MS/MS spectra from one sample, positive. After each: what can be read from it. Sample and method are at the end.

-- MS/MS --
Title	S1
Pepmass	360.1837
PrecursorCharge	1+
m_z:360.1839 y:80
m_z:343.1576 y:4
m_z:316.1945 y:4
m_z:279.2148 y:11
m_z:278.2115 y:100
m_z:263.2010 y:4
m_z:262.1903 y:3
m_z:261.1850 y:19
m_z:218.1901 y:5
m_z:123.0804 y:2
Formula C17H29NO5S ([M+H]+), rings plus double bonds: 4. No structure assigned. RT 4.4 min.
Fragment ions: 360.1839: C17H30NO5S+ precursor | 343.1576: C17H27O5S+ | 316.1945: C16H30NO3S+ | 278.2115: C17H28NO2+ | 263.2010: C17H27O2+ | 261.1850: C17H25O2+ | 218.1901: C15H24N+

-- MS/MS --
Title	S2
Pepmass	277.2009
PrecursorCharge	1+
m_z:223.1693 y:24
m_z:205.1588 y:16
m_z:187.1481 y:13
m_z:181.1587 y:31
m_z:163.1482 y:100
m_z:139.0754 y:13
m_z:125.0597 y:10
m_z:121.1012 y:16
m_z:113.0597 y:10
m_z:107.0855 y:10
C14H29O5+; most likely C14H28O5 as [M+H]+. No structure assigned. RT 4.8 min.
Fragment ions: 223.1693: C14H23O2+ | 205.1588: C14H21O+ | 187.1481: C14H19+ | 181.1587: C12H21O+ | 163.1482: C12H19+ | 139.0754: C8H11O2+ | 125.0597: C7H9O2+ | 121.1012: C9H13+ | 113.0597: C6H9O2+ | 107.0855: C8H11+

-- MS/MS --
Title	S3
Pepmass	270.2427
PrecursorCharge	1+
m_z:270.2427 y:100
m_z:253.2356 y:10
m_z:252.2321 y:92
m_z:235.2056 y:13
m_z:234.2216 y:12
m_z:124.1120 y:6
C16H32NO2+; most likely C16H31NO2 as [M+H]+. No structure assigned. RT 4.9 min.
Fragment ions: 270.2427: C16H32NO2+ precursor | 252.2321: C16H30NO+ | 235.2056: C16H27O+ | 234.2216: C16H28N+ | 124.1120: C8H14N+
Structure candidates for C16H31NO2 [M+H]+, most likely first: 0.12 CCCCCCCC1CC(O)CC2(CCCCN2)O1 (in silico) | 0.88 none of these

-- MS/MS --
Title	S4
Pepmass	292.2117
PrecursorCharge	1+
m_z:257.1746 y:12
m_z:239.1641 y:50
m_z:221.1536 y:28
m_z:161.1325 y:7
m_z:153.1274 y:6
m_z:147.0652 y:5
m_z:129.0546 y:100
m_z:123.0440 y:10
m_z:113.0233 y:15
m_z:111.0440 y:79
C14H30NO5+; most likely C14H26O5 as [M+NH4]+. No structure assigned. RT 5.0 min.
Fragment ions: 257.1746: C14H25O4+ | 239.1641: C14H23O3+ | 221.1536: C14H21O2+ | 161.1325: C12H17+ | 153.1274: C10H17O+ | 147.0652: C6H11O4+ | 129.0546: C6H9O3+ | 123.0440: C7H7O2+ | 113.0233: C5H5O3+ | 111.0440: C6H7O2+

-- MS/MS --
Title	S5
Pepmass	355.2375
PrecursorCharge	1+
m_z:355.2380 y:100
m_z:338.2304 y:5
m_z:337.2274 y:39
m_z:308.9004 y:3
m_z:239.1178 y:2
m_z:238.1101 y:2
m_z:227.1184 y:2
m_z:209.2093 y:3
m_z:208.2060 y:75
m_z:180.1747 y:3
The ion is C22H31N2O2+. RT 5.4 min.
Fragment ions: 355.2380: C22H31N2O2+ precursor | 337.2274: C22H29N2O+ | 208.2060: C14H26N+

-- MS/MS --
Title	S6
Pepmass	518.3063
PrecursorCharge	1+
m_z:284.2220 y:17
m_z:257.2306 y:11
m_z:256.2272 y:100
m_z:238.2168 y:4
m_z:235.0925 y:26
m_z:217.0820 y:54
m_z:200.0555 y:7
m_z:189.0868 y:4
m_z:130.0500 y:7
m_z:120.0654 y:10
C24H44N3O9+; most likely C24H43N3O9 as [M+H]+. No structure assigned. RT 5.5 min.
Fragment ions: 284.2220: C16H30NO3+ | 256.2272: C15H30NO2+ | 235.0925: C8H15N2O6+ | 217.0820: C8H13N2O5+ | 200.0555: C8H10NO5+ | 189.0868: C7H13N2O4+ | 130.0500: C5H8NO3+ | 120.0654: C4H10NO3+
Structure candidates for C24H43N3O9 [M+H]+, most likely first: 0.07 CCCCCCCC(O)CC(=O)NC(C(=O)NC(CC(=O)O)C(=O)NC(C(=O)O)C(C)O)C(C)CC (in silico) | 0.03 CCCCCCCC(O)CC(=O)NC(CC(C)C)C(=O)NC(CC(=O)O)C(=O)NC(C(=O)O)C(C)O (in silico) | 0.90 none of these

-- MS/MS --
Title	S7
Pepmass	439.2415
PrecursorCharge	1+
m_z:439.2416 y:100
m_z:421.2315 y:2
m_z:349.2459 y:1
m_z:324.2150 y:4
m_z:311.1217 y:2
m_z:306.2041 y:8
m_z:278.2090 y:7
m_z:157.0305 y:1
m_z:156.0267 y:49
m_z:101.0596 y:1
C20H36N2NaO7+; most likely C20H36N2O7 as [M+Na]+. No structure assigned. RT 5.5 min.
Fragment ions: 439.2416: C20H36N2NaO7+ precursor | 421.2315: C20H34N2NaO6+ | 324.2150: C16H31NNaO4+ | 306.2041: C16H29NNaO3+ | 278.2090: C15H29NNaO2+ | 156.0267: C4H7NNaO4+
Structure candidates for C20H36N2O7 [M+Na]+, most likely first: 0.06 CCCCCCCC(O)CC(=O)NC(CC(C)C)C(=O)NC(CC(=O)O)C(=O)O (in silico) | 0.05 CCCCCCCC(O)CC(=O)NC(C(=O)NC(CC(=O)O)C(=O)O)C(C)CC (in silico) | 0.89 none of these

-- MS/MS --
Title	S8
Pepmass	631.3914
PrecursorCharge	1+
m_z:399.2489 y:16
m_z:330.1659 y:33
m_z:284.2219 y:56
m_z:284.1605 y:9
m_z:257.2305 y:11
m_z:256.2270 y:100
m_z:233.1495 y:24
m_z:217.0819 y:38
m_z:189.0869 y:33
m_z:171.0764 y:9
C30H55N4O10+; most likely C30H54N4O10 as [M+H]+. No structure assigned. RT 6.1 min.
Fragment ions: 399.2489: C20H35N2O6+ | 330.1659: C14H24N3O6+ | 284.2219: C16H30NO3+ | 284.1605: C13H22N3O4+ | 256.2270: C15H30NO2+ | 233.1495: C10H21N2O4+ | 217.0819: C8H13N2O5+ | 189.0869: C7H13N2O4+ | 171.0764: C7H11N2O3+

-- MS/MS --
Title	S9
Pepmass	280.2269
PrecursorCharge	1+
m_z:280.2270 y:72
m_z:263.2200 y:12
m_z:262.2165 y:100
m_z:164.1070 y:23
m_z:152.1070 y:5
C17H30NO2+; most likely C17H29NO2 as [M+H]+. No structure assigned. RT 6.4 min.
Fragment ions: 280.2270: C17H30NO2+ precursor | 262.2165: C17H28NO+ | 164.1070: C10H14NO+ | 152.1070: C9H14NO+

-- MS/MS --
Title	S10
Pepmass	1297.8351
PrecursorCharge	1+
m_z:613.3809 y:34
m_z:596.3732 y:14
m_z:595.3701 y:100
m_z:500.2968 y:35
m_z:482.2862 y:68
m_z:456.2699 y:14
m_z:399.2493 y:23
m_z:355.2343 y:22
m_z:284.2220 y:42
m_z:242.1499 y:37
No confident match or formula. RT 7.3 min.

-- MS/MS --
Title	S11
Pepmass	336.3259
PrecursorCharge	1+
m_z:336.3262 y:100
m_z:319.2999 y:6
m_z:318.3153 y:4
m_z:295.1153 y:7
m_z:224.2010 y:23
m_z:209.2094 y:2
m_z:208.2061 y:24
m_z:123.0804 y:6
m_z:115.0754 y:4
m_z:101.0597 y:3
C22H42NO+; most likely C22H41NO as [M+H]+. No structure assigned. RT 7.3 min.
Fragment ions: 336.3262: C22H42NO+ precursor | 319.2999: C22H39O+ | 318.3153: C22H40N+ | 224.2010: C14H26NO+ | 208.2061: C14H26N+ | 123.0804: C8H11O+

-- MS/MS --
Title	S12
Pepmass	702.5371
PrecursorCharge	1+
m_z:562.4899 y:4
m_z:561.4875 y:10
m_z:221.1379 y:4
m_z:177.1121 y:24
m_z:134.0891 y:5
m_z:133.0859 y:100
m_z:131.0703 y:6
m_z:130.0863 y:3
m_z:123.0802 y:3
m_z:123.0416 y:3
C35H76NO12+; most likely C35H72O12 as [M+NH4]+. No structure assigned. Likely class: Organooxygen compounds. RT 8.0 min.
Fragment ions: 221.1379: C10H21O5+ | 177.1121: C8H17O4+ | 133.0859: C6H13O3+ | 131.0703: C6H11O3+
Structure candidates for C35H72O12 [M+NH4]+, most likely first: 0.26 CCCCCCCCCCCCCOCCOCCOCCOCCOCCOCCOCCOCCOCCOCCOCCO | 0.11 CC(C)CCCCCCCCCCOCCOCCOCCOCCOCCOCCOCCOCCOCCOCCOCCO | 0.63 none of these

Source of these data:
Sample origin: Pseudomonas sp. OV221
Acquired on: Q Exactive
Preparation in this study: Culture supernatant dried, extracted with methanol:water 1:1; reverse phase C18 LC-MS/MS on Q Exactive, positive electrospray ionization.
Sample: method: C18 reverse phase, positive mode, Q Exactive; strain: Pseudomonas sp. OV221; material: culture supernatant; medium: R2A; extract: methanol-water (1:1)
Title: Populus trees 153 microbial isolates
Tags: Populus tree, Plant-microbiome
